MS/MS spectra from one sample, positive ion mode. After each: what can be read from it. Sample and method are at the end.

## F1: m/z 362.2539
{"mz_array": [81.070, 91.054, 99.081, 111.081, 143.107, 159.102, 163.076, 217.144, 313.202], "intensity_array": [8.4, 10.1, 18.0, 4.1, 4.5, 100.0, 7.7, 4.8, 11.3], "label": ["C6H9+", "C7H7+", "C6H11O+", "C7H11O+", "C8H15O2+", "C8H15O3+", "C10H11O2+ (C8H25NO4 lost)", "C11H21O4+ (C7H15NO2 lost)", ""]}
-> The ion is C18H36NO6+. (p = 0.97). Eluted at 10.4 min.

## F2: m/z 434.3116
{"mz_array": [81.070, 83.086, 85.065, 93.070, 95.049, 95.086, 97.065, 97.101, 99.044, 99.081, 103.039, 107.086, 109.101, 111.044, 111.081, 115.076, 117.055, 117.091, 119.086, 121.101, 123.081, 125.096, 135.080, 139.112, 145.086, 157.122, 189.149, 191.107, 199.133, 203.128, 253.180, 269.175, 285.206, 303.217, 369.264, 417.286], "intensity_array": [30.2, 13.0, 20.5, 14.9, 9.4, 18.9, 15.2, 13.9, 9.7, 55.6, 17.4, 14.6, 14.9, 11.7, 9.0, 9.3, 14.8, 14.1, 12.8, 14.5, 9.9, 16.1, 13.4, 17.4, 100.0, 13.5, 22.0, 10.3, 19.5, 18.5, 12.3, 14.4, 17.5, 9.9, 24.3, 93.9], "label": ["C6H9+", "C6H11+", "C5H9O+", "C7H9+", "C6H7O+", "C7H11+", "C6H9O+", "C7H13+", "C5H7O2+", "C6H11O+", "C4H7O3+", "C8H11+", "C8H13+", "C6H7O2+", "C7H11O+", "C6H11O2+", "C5H9O3+", "C6H13O2+", "C9H11+", "C9H13+", "C8H11O+", "C8H13O+", "C9H11O+", "C9H15O+", "C7H13O3+", "C9H17O2+", "C10H21O3+", "C12H15O2+", "C11H19O3+", "C10H19O4+", "", "", "C16H29O4+ (C6H15NO3 lost)", "C16H31O5+ (C6H13NO2 lost)", "C21H37O5+ (CH7NO2 lost)", "C22H41O7+ (NH3 lost)"]}
-> Likely formula C22H40O7 ([M+NH4]+, ion C22H44NO7+). (p = 1.00). Eluted at 10.4 min.

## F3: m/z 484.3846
{"mz_array": [81.070, 83.086, 85.065, 85.101, 87.044, 89.060, 93.070, 95.049, 95.086, 99.044, 99.081, 107.086, 109.065, 109.101, 111.080, 117.091, 119.086, 121.101, 123.080, 125.096, 133.086, 133.101, 135.117, 141.164, 145.101, 147.117, 149.096, 159.116, 163.075, 167.106, 169.087, 177.113, 273.243, 327.202, 467.358], "intensity_array": [7.4, 6.3, 4.2, 19.8, 4.9, 100.0, 4.6, 7.8, 16.3, 4.5, 4.2, 12.4, 6.0, 9.2, 5.8, 5.8, 7.0, 8.3, 4.9, 5.8, 53.9, 8.1, 5.4, 4.2, 4.7, 4.4, 7.2, 4.2, 4.1, 7.1, 4.1, 17.4, 6.8, 11.9, 15.7], "label": ["C6H9+", "C6H11+", "C5H9O+", "C6H13+", "C4H7O2+", "C4H9O2+", "C7H9+", "C6H7O+", "C7H11+", "C5H7O2+", "C6H11O+", "C8H11+", "C7H9O+", "C8H13+", "C7H11O+", "C6H13O2+", "C9H11+", "C9H13+", "C8H11O+", "C8H13O+", "C6H13O3+", "C10H13+", "C10H15+", "C10H21+", "C11H13+", "C11H15+", "C10H13O+", "C12H15+", "C10H11O2+", "C10H15O2+", "C9H13O3+", "C8H17O4+", "", "C14H31O8+ (C10H23N lost)", "C24H51O8+ (NH3 lost)"]}
-> Likely formula C24H50O8 ([M+NH4]+, ion C24H54NO8+). Likely class: Organooxygen compounds. (p = 0.96). Eluted at 10.4 min.
Chance of each structure for C24H50O8 [M+NH4]+: 0.50 CCCCCCCCCCOCCOCCOCCOCCOCCOCCOCCO; 0.50 other

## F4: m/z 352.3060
{"mz_array": [85.101, 89.060, 107.070, 133.086, 151.097, 177.112, 195.123, 335.279], "intensity_array": [19.5, 100.0, 6.5, 45.9, 7.4, 9.7, 61.2, 34.3], "label": ["C6H13+", "", "C4H11O3+", "", "C6H15O4+", "", "C8H19O5+ (C10H23N lost)", "C18H39O5+ (NH3 lost)"]}
-> Likely formula C18H38O5 ([M+NH4]+, ion C18H42NO5+). Likely class: Organooxygen compounds. (p = 0.99). Eluted at 10.4 min.
Chance of each structure for C18H38O5 [M+NH4]+: 0.37 2-[2-[2-(2-decoxyethoxy)ethoxy]ethoxy]ethanol, CCCCCCCCCCOCCOCCOCCOCCO; 0.05 2-[2-[2-[2-(8-methylnonoxy)ethoxy]ethoxy]ethoxy]ethanol, CC(C)CCCCCCCOCCOCCOCCOCCO; 0.58 other

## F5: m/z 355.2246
{"mz_array": [81.070, 83.086, 85.065, 89.060, 90.063, 93.070, 95.086, 97.102, 98.984, 101.096, 105.070, 107.085, 109.101, 113.096, 119.086, 121.101, 123.117, 125.000, 125.096, 133.102, 135.117, 137.133, 143.011, 145.101, 149.133, 163.149, 199.073, 255.136, 288.205, 299.163, 302.221, 323.190, 324.326, 337.217, 337.260, 355.224], "intensity_array": [17.3, 25.4, 5.0, 11.6, 5.2, 8.8, 21.6, 5.0, 22.9, 21.3, 6.0, 10.7, 25.9, 5.6, 8.4, 12.0, 12.3, 6.8, 4.9, 8.3, 8.3, 4.8, 15.7, 4.9, 5.2, 4.9, 100.0, 31.5, 4.9, 11.4, 5.9, 9.7, 8.2, 5.0, 25.1, 34.4], "label": ["C6H9+", "C6H11+", "C5H9O+", "C4H9O2+", "", "C7H9+", "C7H11+", "C7H13+", "H4O4P+", "C6H13O+", "C8H9+", "C8H11+", "C8H13+", "C7H13O+", "C9H11+", "C9H13+", "C9H15+", "C2H6O4P+", "C8H13O+", "C10H13+", "C10H15+", "C10H17+", "C2H8O5P+", "C11H13+", "C11H17+", "C12H19+ (C4H17O6P lost)", "C6H16O5P+ (C10H20O lost)", "C10H24O5P+ (C6H12O lost)", "", "C12H28O6P+ (C4H8 lost)", "", "", "", "", "", "C16H36O6P+ precursor"]}
-> Likely formula C16H35O6P ([M+H]+, ion C16H36O6P+). Likely class: Organic phosphoric acids and derivatives. (p = 0.94). Eluted at 10.4 min.
Chance of each structure for C16H35O6P [M+H]+: 0.22 CCCCOCCOP(=O)(OCCCC)OCCOCCCC (in silico); 0.78 other

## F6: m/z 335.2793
{"mz_array": [83.086, 85.101, 89.060, 95.086, 107.070, 133.086, 151.097, 177.112, 195.123, 246.230, 264.241, 335.280], "intensity_array": [4.8, 22.5, 100.0, 4.2, 6.1, 34.6, 5.1, 6.3, 22.9, 4.1, 4.4, 7.1], "label": ["C6H11+", "", "", "", "C4H11O3+", "", "C6H15O4+ (C12H24O lost)", "", "C8H19O5+ (C10H20 lost)", "", "", "C18H39O5+ precursor"]}
-> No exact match. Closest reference: Tetraethyleneglycol monobutyl ether, CCCCOCCOCCOCCOCCO ([M+H]+ 251.1853), shifted by +84.0939 (+C6H12). 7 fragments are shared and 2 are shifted. Formula C18H38O5, [M+H]+. Treat the relationship as a lead only. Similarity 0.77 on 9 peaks. May be an in-source fragment of F4. Eluted at 10.5 min.

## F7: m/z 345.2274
{"mz_array": [81.070, 83.049, 83.086, 85.065, 93.070, 95.086, 97.065, 101.060, 105.034, 106.037, 107.086, 109.101, 111.044, 111.080, 111.117, 115.075, 121.101, 123.117, 127.039, 129.055, 135.117, 143.070, 147.065, 153.127, 161.081, 161.133, 163.076, 163.148, 164.079, 165.081, 181.159, 185.154, 199.169, 281.175, 313.174, 327.271], "intensity_array": [13.7, 17.1, 9.0, 6.1, 10.1, 15.8, 18.1, 23.4, 16.6, 9.6, 11.8, 8.8, 100.0, 5.1, 6.1, 54.0, 5.2, 6.1, 5.7, 64.7, 28.2, 46.8, 17.0, 42.0, 41.1, 5.9, 12.8, 10.0, 15.8, 11.4, 9.8, 21.3, 5.1, 13.0, 7.0, 14.6], "label": ["C6H9+", "C5H7O+", "C6H11+", "C5H9O+", "C7H9+", "C7H11+", "C6H9O+", "C5H9O2+", "C7H5O+", "", "C8H11+", "C8H13+", "C6H7O2+", "C7H11O+", "C8H15+", "C6H11O2+", "C9H13+", "C9H15+", "C6H7O3+", "C6H9O3+", "C10H15+", "C7H11O3+", "C6H11O4+ (C12H22O2 lost)", "C10H17O+ (C8H16O5 lost)", "C7H13O4+ (C11H20O2 lost)", "C12H17+ (C6H16O6 lost)", "C10H11O2+ (C8H22O4 lost)", "C12H19+ (C6H14O6 lost)", "", "", "C12H21O+ (C6H12O5 lost)", "C11H21O2+ (C7H12O4 lost)", "C12H23O2+ (C6H10O4 lost)", "C16H25O4+ (C2H8O2 lost)", "", ""]}
-> Likely formula C18H32O6 ([M+H]+, ion C18H33O6+). (p = 0.98). Eluted at 10.5 min.

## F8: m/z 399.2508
{"mz_array": [83.086, 98.984, 101.096, 125.000, 143.011, 199.073, 299.162, 399.251], "intensity_array": [23.4, 16.8, 24.5, 5.8, 17.5, 100.0, 42.5, 7.3], "label": ["C6H11+", "H4O4P+", "C6H13O+ (*CCOCCCC)", "C2H6O4P+", "C2H8O5P+", "C6H16O5P+", "C12H28O6P+ (*OP(=O)(OCCOCCCC)OCCOCCCC)", "C18H40O7P+ precursor"]}
-> Putatively Tri(butoxyethyl)phosphate (C18H39O7P, [M+H]+): CCCCOCCOP(=O)(OCCOCCCC)OCCOCCCC. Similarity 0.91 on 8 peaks. Eluted at 10.5 min.

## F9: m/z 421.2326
{"mz_array": [80.948, 81.070, 85.065, 90.977, 95.086, 107.085, 119.086, 146.982, 203.045, 214.180, 216.922, 221.055, 321.144, 349.235, 421.232], "intensity_array": [1.9, 1.2, 1.2, 1.6, 1.4, 1.3, 1.1, 24.2, 4.5, 1.7, 1.6, 8.2, 24.4, 1.1, 100.0], "label": ["", "C6H9+", "C5H9O+", "", "C7H11+", "C8H11+", "C9H11+", "C2H5NaO4P+", "C6H13NaO4P+", "", "", "C6H15NaO5P+", "C12H27NaO6P+ (C6H12O lost)", "", "C18H39NaO7P+ precursor"]}
-> Likely formula C18H39O7P ([M+Na]+, ion C18H39NaO7P+). (p = 0.96). Eluted at 10.5 min.
Chance of each structure for C18H39O7P [M+Na]+: 0.17 Tri(butoxyethyl)phosphate, CCCCOCCOP(=O)(OCCOCCCC)OCCOCCCC; 0.83 other

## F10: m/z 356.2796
{"mz_array": [89.060, 93.070, 121.065, 133.086, 139.075, 165.091, 227.128, 233.190, 320.256], "intensity_array": [21.3, 6.1, 48.1, 15.5, 6.1, 42.9, 100.0, 4.7, 25.1], "label": ["", "C7H9+", "C8H9O+", "", "C8H11O2+", "C10H13O2+ (C10H25NO2 lost)", "C12H19O4+ (C8H19N lost)", "", ""]}
-> Likely formula C20H34O4 ([M+NH4]+, ion C20H38NO4+). (p = 0.96). Eluted at 10.5 min.
Chance of each structure for C20H34O4 [M+NH4]+: 0.49 CC(C)(C)CC(C)(C)c1ccc(OCCOCCOCCO)cc1; 0.51 other

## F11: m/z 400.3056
{"mz_array": [81.070, 83.086, 85.101, 89.060, 93.070, 95.086, 98.984, 101.096, 107.085, 109.101, 111.044, 111.117, 119.086, 121.065, 121.102, 123.080, 123.117, 125.096, 133.086, 143.010, 145.101, 163.076, 165.091, 173.118, 181.065, 199.073, 200.077, 229.180, 233.190, 237.149, 271.154, 297.298, 299.162, 300.166, 311.295, 355.267], "intensity_array": [17.0, 30.2, 11.1, 23.9, 10.9, 19.7, 17.6, 20.2, 9.6, 14.4, 8.5, 8.2, 8.0, 29.2, 13.2, 7.7, 8.0, 7.6, 14.4, 19.6, 8.5, 10.2, 20.3, 11.8, 20.5, 91.6, 41.0, 100.0, 7.7, 7.6, 60.4, 10.5, 28.0, 30.0, 75.1, 9.6], "label": ["C6H9+", "C6H11+", "C6H13+", "", "C7H9+", "C7H11+", "", "C6H13O+", "C8H11+", "C8H13+", "C6H7O2+", "C8H15+", "C9H11+", "C8H9O+", "C9H13+", "C8H11O+", "C9H15+", "C8H13O+", "", "", "C11H13+", "C10H11O2+", "C10H13O2+", "C9H17O3+", "", "", "", "C13H25O3+ (C9H17NO2 lost)", "", "", "C14H23O5+ (C8H19N lost)", "", "", "", "C20H39O2+ (C2H3NO3 lost)", ""]}
-> Likely formula C22H38O5 ([M+NH4]+, ion C22H42NO5+). (p = 0.94). Eluted at 10.5 min.
Chance of each structure for C22H38O5 [M+NH4]+: 0.11 Triton X-45(n=4), CC(C)(C)CC(C)(C)c1ccc(OCCOCCOCCOCCO)cc1; 0.89 other

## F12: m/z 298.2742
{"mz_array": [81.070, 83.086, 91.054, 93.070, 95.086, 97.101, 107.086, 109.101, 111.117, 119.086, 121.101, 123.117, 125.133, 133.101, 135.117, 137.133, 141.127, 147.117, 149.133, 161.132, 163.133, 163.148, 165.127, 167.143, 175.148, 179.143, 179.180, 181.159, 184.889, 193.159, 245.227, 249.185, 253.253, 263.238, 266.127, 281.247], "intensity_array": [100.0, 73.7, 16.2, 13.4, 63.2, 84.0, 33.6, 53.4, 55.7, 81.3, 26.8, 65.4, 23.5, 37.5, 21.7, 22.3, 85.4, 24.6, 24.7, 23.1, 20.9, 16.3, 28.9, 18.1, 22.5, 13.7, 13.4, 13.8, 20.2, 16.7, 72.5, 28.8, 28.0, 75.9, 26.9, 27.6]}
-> Unassigned. Eluted at 10.6 min.

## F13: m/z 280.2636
{"mz_array": [79.055, 81.070, 83.086, 86.060, 91.054, 93.070, 95.086, 97.065, 97.101, 100.076, 105.070, 107.086, 109.101, 111.081, 111.117, 114.091, 119.086, 121.101, 123.117, 128.108, 133.101, 135.117, 137.096, 137.132, 147.117, 149.133, 151.148, 161.133, 163.148, 165.164, 175.149, 179.179, 189.164, 245.227, 263.237, 280.263], "intensity_array": [14.0, 94.8, 49.0, 9.4, 14.8, 22.0, 100.0, 13.8, 42.7, 20.7, 16.0, 26.0, 62.4, 8.4, 11.0, 14.8, 24.5, 29.0, 32.9, 10.1, 38.9, 21.6, 10.0, 15.1, 32.5, 23.0, 10.5, 25.3, 18.4, 9.9, 18.9, 14.8, 12.2, 74.6, 65.8, 52.1], "label": ["C6H7+", "C6H9+ (C12H25NO lost)", "C6H11+ (C12H23NO lost)", "C4H8NO+ (C14H26 lost)", "C7H7+ (C11H27NO lost)", "C7H9+ (C11H25NO lost)", "C7H11+ (C11H23NO lost)", "C6H9O+ (C12H25N lost)", "C7H13+ (C11H21NO lost)", "C5H10NO+ (C13H24 lost)", "C8H9+ (C10H25NO lost)", "C8H11+ (C10H23NO lost)", "C8H13+ (C10H21NO lost)", "C7H11O+ (C11H23N lost)", "C8H15+ (C10H19NO lost)", "C6H12NO+ (C12H22 lost)", "C9H11+ (C9H23NO lost)", "C9H13+ (C9H21NO lost)", "C9H15+ (C9H19NO lost)", "C7H14NO+ (C11H20 lost)", "C10H13+ (C8H21NO lost)", "C10H15+ (C8H19NO lost)", "C9H13O+ (C9H21N lost)", "C10H17+ (C8H17NO lost)", "C11H15+ (C7H19NO lost)", "C11H17+ (C7H17NO lost)", "C11H19+ (C7H15NO lost)", "", "C12H19+ (C6H15NO lost)", "C12H21+ (C6H13NO lost)", "", "C13H23+ (C5H11NO lost)", "", "C18H29+ (H2O + NH3 lost)", "C18H31O+ (NH3 lost)", "C18H34NO+ precursor"]}
-> The ion is C18H34NO+. Likely class: Fatty Acyls. (p = 0.99). Eluted at 10.6 min.

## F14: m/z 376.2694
{"mz_array": [79.054, 81.070, 83.086, 93.070, 95.086, 97.065, 97.101, 99.081, 107.086, 109.101, 111.080, 121.101, 125.060, 125.096, 129.091, 135.117, 139.076, 139.111, 143.070, 143.107, 153.127, 157.086, 157.122, 171.102, 173.117, 175.097, 185.153, 187.133, 189.112, 203.128, 231.157, 295.190, 309.207, 327.219, 345.228, 359.263], "intensity_array": [11.3, 14.9, 20.6, 8.2, 11.4, 17.3, 7.7, 16.8, 5.6, 10.1, 73.4, 6.7, 52.1, 18.9, 21.2, 14.1, 18.2, 9.9, 100.0, 9.6, 18.0, 43.2, 7.3, 10.8, 61.6, 38.8, 9.6, 32.5, 73.4, 28.8, 6.7, 8.2, 6.3, 10.8, 18.1, 10.3], "label": ["C6H7+", "C6H9+", "C6H11+", "C7H9+", "C7H11+", "C6H9O+", "C7H13+", "C6H11O+", "C8H11+", "C8H13+", "C7H11O+", "C9H13+", "C7H9O2+", "C8H13O+", "C7H13O2+", "C10H15+", "C8H11O2+", "C9H15O+", "C7H11O3+", "C8H15O2+", "C10H17O+", "C8H13O3+", "C9H17O2+", "C9H15O3+", "C9H17O3+", "C8H15O4+", "C11H21O2+ (C8H17NO4 lost)", "C10H19O3+ (C9H19NO3 lost)", "C9H17O4+ (C10H21NO2 lost)", "C10H19O4+ (C9H19NO2 lost)", "", "C17H27O4+ (C2H11NO2 lost)", "C18H29O4+ (CH9NO2 lost)", "", "C18H33O6+ (CH5N lost)", ""]}
-> Likely formula C19H34O6 ([M+NH4]+, ion C19H38NO6+). Likely class: Fatty Acyls. (p = 0.97). Eluted at 10.6 min.

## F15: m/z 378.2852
{"mz_array": [81.070, 83.049, 89.060, 93.070, 95.086, 97.065, 97.101, 101.060, 107.086, 109.101, 111.044, 111.117, 113.060, 115.075, 127.075, 129.018, 129.055, 135.117, 137.133, 143.070, 153.127, 161.081, 175.097, 185.081, 195.122, 201.164, 219.175, 237.185, 247.169, 251.201, 259.154, 265.180, 297.206, 314.232, 315.217, 329.233], "intensity_array": [22.6, 15.6, 7.3, 6.1, 25.0, 13.8, 5.7, 5.6, 5.7, 5.7, 92.3, 6.7, 8.2, 55.1, 15.3, 67.9, 33.9, 11.6, 7.4, 100.0, 8.1, 85.5, 21.5, 43.2, 9.1, 12.9, 5.6, 5.6, 8.6, 5.8, 12.5, 18.0, 85.3, 5.8, 26.4, 19.6], "label": ["C6H9+", "C5H7O+", "C4H9O2+", "C7H9+", "C7H11+", "C6H9O+", "C7H13+", "C5H9O2+", "C8H11+", "C8H13+", "C6H7O2+", "C8H15+", "C6H9O2+", "C6H11O2+", "C7H11O2+", "C5H5O4+", "C6H9O3+", "C10H15+", "C10H17+", "C7H11O3+", "C10H17O+", "C7H13O4+", "C8H15O4+", "C9H13O4+ (C10H27NO2 lost)", "C8H19O5+ (C11H21NO lost)", "C15H21+ (C4H19NO6 lost)", "", "", "C16H23O2+ (C3H17NO4 lost)", "C16H27O2+ (C3H13NO4 lost)", "", "C16H25O3+ (C3H15NO3 lost)", "C17H29O4+ (C2H11NO2 lost)", "C17H32NO4+ (C2H8O2 lost)", "C17H31O5+ (C2H9NO lost)", "C18H33O5+ (CH7NO lost)"]}
-> Likely formula C19H36O6 ([M+NH4]+, ion C19H40NO6+). (p = 0.94). Eluted at 10.6 min.

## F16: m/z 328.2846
{"mz_array": [81.070, 83.086, 85.065, 93.070, 95.086, 97.065, 97.101, 98.984, 100.076, 105.070, 107.086, 109.101, 111.117, 119.086, 121.101, 123.117, 125.096, 127.112, 135.117, 137.133, 147.117, 149.133, 165.128, 167.143, 183.138, 184.170, 200.165, 201.149, 202.180, 214.181, 233.227, 256.227, 283.209, 293.247, 296.232, 311.258], "intensity_array": [28.1, 11.9, 23.2, 10.2, 29.3, 7.6, 6.4, 5.4, 7.3, 4.3, 7.6, 31.2, 8.3, 8.2, 7.8, 8.9, 4.2, 62.2, 6.0, 5.4, 26.2, 26.6, 20.5, 29.9, 21.6, 100.0, 62.7, 14.5, 10.2, 6.1, 5.0, 9.0, 65.7, 8.3, 4.9, 16.5], "label": ["C6H9+", "C6H11+", "C5H9O+", "C7H9+", "C7H11+", "C6H9O+", "C7H13+", "", "", "C8H9+", "C8H11+", "C8H13+", "C8H15+", "C9H11+", "C9H13+", "C9H15+", "C8H13O+", "C8H15O+", "C10H15+ (C9H23NO3 lost)", "C10H17+ (C9H21NO3 lost)", "C11H15+ (C8H23NO3 lost)", "C11H17+ (C8H21NO3 lost)", "C11H17O+ (C8H21NO2 lost)", "C11H19O+ (C8H19NO2 lost)", "C11H19O2+ (C8H19NO lost)", "C11H22NO+ (C8H16O2 lost)", "C11H22NO2+ (C8H16O lost)", "C11H21O3+ (C8H17N lost)", "C11H24NO2+ (C8H14O lost)", "C12H24NO2+ (C7H14O lost)", "C17H29+ (C2H9NO3 lost)", "C15H30NO2+ (C4H8O lost)", "", "C19H33O2+ (H2O + NH3 lost)", "", "C19H35O3+ (NH3 lost)"]}
-> The ion is C19H38NO3+. (p = 1.00). Eluted at 10.7 min.

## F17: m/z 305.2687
{"mz_array": [81.070, 83.086, 85.101, 87.044, 89.060, 95.086, 97.101, 131.107, 137.133, 161.042, 163.058, 175.058, 189.073, 203.089, 217.105, 231.120, 245.136, 245.190, 273.186], "intensity_array": [9.2, 11.3, 33.6, 8.9, 100.0, 5.3, 5.3, 6.0, 4.7, 5.4, 4.0, 7.7, 9.4, 10.0, 12.1, 10.2, 4.3, 4.6, 6.8], "label": ["C6H9+", "C6H11+", "C6H13+", "C4H7O2+", "", "C7H11+", "C7H13+", "C7H15O2+ (C10H22O2 lost)", "C10H17+ (C7H20O4 lost)", "", "", "", "", "", "", "", "", "", ""]}
-> Likely formula C17H36O4 ([M+H]+, ion C17H37O4+). (p = 0.95). Eluted at 10.7 min.
Chance of each structure for C17H36O4 [M+H]+: 0.17 CCCCCCCCCCOCCOCCOCC(C)O (in silico); 0.03 CCCCCCCCCCOCCOCCOCCCO (in silico); 0.80 other

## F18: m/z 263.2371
{"mz_array": [81.070, 83.085, 85.065, 91.054, 95.086, 97.101, 105.070, 107.085, 109.101, 119.085, 121.101, 123.117, 129.070, 131.084, 133.101, 147.116, 149.132, 157.100, 161.096, 161.132, 163.148, 175.147, 189.164, 210.981, 217.195, 221.153, 231.138, 235.148, 245.132, 245.190, 245.227, 263.235], "intensity_array": [67.4, 16.5, 22.7, 20.2, 100.0, 19.5, 19.8, 45.0, 53.4, 32.2, 53.0, 15.5, 26.5, 18.7, 43.4, 26.5, 17.9, 18.6, 17.6, 35.9, 20.7, 22.9, 23.1, 18.9, 26.2, 55.7, 27.3, 18.8, 23.9, 17.7, 45.1, 75.0], "label": ["C6H9+ (C12H22O lost)", "C6H11+ (C12H20O lost)", "C5H9O+ (C13H22 lost)", "C7H7+ (C11H24O lost)", "C7H11+ (C11H20O lost)", "C7H13+ (C11H18O lost)", "C8H9+ (C10H22O lost)", "C8H11+ (C10H20O lost)", "C8H13+ (C10H18O lost)", "C9H11+ (C9H20O lost)", "C9H13+ (C9H18O lost)", "C9H15+ (C9H16O lost)", "", "", "C10H13+ (C8H18O lost)", "C11H15+ (C7H16O lost)", "C11H17+ (C7H14O lost)", "", "", "C12H17+ (C6H14O lost)", "C12H19+ (C6H12O lost)", "", "C14H21+ (C4H10O lost)", "", "C16H25+ (C2H6O lost)", "", "", "", "", "", "C18H29+ (H2O lost)", "C18H31O+ precursor"]}
-> The ion is C18H31O+. (p = 1.00). Eluted at 10.7 min.

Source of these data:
Source given for the study: environmental samples
Acquired on: Q Exactive
Sample: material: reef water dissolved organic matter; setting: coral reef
Dataset: Moorea2021 Diel PearlJam Recharge
MassIVE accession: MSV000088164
